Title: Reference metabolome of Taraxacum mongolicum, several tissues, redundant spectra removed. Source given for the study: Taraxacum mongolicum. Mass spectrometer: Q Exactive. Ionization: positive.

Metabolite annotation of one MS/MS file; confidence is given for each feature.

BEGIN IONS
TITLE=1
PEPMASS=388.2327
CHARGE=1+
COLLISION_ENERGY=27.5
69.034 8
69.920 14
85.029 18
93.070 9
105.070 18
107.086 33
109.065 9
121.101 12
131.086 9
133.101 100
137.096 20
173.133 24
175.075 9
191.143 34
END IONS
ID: Ion C19H34NO7+, likely [M+NH4]+ of C19H30O7; structure open.
Structure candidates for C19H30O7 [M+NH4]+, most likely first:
  0.16 CC(=O)C=CC1C(C)=CC(OC2OC(CO)C(O)C(O)C2O)CC1(C)C
  0.84 other
Peak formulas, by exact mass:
  191.143 = C13H19O+
  175.075 = C11H11O2+
  173.133 = C13H17+
  137.096 = C9H13O+
  133.101 = C10H13+
  131.086 = C10H11+
  121.101 = C9H13+
  109.065 = C7H9O+
  107.086 = C8H11+
  105.070 = C8H9+
  93.070 = C7H9+
  85.029 = C4H5O2+
  69.034 = C4H5O+

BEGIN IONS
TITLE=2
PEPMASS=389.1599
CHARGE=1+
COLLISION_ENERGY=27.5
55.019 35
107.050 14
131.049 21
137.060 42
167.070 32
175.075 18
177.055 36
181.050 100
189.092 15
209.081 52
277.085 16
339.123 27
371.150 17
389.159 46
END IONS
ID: The ion is C21H25O7+.
Peak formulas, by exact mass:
  389.159 = C21H25O7+ precursor
  371.150 = C21H23O6+ (loss of H2O)
  339.123 = C20H19O5+ (loss of CH6O2)
  209.081 = C11H13O4+
  189.092 = C12H13O2+
  181.050 = C9H9O4+
  177.055 = C10H9O3+
  175.075 = C11H11O2+
  167.070 = C9H11O3+
  137.060 = C8H9O2+
  131.049 = C9H7O+
  107.050 = C7H7O+
  55.019 = C3H3O+

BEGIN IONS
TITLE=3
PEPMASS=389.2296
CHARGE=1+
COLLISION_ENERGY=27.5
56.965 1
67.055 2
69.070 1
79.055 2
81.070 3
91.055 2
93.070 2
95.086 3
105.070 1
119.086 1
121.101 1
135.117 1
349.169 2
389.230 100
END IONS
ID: Ion C21H34NaO5+, likely [M+Na]+ of C21H34O5; structure open.
Structure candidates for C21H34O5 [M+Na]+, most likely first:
  0.24 CC12CCC(O)CC1CCC1C2C(O)CC2(C)C1CCC2(O)C(=O)CO
  0.05 C=CCCCCC(C)CCCC=CC#CC(OC)C(=O)OCC(O)CO
  0.71 other
Peak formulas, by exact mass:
  389.230 = C21H34NaO5+ precursor
  135.117 = C10H15+
  121.101 = C9H13+
  119.086 = C9H11+
  105.070 = C8H9+
  95.086 = C7H11+
  93.070 = C7H9+
  91.055 = C7H7+
  81.070 = C6H9+
  79.055 = C6H7+
  69.070 = C5H9+
  67.055 = C5H7+

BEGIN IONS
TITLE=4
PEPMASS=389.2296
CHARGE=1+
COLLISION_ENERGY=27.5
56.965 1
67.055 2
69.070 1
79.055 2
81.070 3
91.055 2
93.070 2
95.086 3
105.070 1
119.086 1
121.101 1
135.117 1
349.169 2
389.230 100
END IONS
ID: Ion C21H34NaO5+, likely [M+Na]+ of C21H34O5; structure open.
Structure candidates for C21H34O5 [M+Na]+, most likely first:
  0.24 CC12CCC(O)CC1CCC1C2C(O)CC2(C)C1CCC2(O)C(=O)CO
  0.05 C=CCCCCC(C)CCCC=CC#CC(OC)C(=O)OCC(O)CO
  0.71 other
Peak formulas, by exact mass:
  389.230 = C21H34NaO5+ precursor
  135.117 = C10H15+
  121.101 = C9H13+
  119.086 = C9H11+
  105.070 = C8H9+
  95.086 = C7H11+
  93.070 = C7H9+
  91.055 = C7H7+
  81.070 = C6H9+
  79.055 = C6H7+
  69.070 = C5H9+
  67.055 = C5H7+

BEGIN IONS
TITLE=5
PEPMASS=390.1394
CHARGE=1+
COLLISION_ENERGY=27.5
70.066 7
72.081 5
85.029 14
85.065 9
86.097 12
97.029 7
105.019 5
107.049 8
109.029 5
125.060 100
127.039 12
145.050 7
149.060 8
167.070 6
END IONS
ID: The ion is C16H24NO10+. Likely class: Organooxygen compounds.
Peak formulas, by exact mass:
  167.070 = C9H11O3+
  149.060 = C9H9O2+
  145.050 = C6H9O4+
  127.039 = C6H7O3+
  125.060 = C7H9O2+
  109.029 = C6H5O2+
  107.049 = C7H7O+
  105.019 = C3H5O4+
  97.029 = C5H5O2+
  85.065 = C5H9O+
  85.029 = C4H5O2+
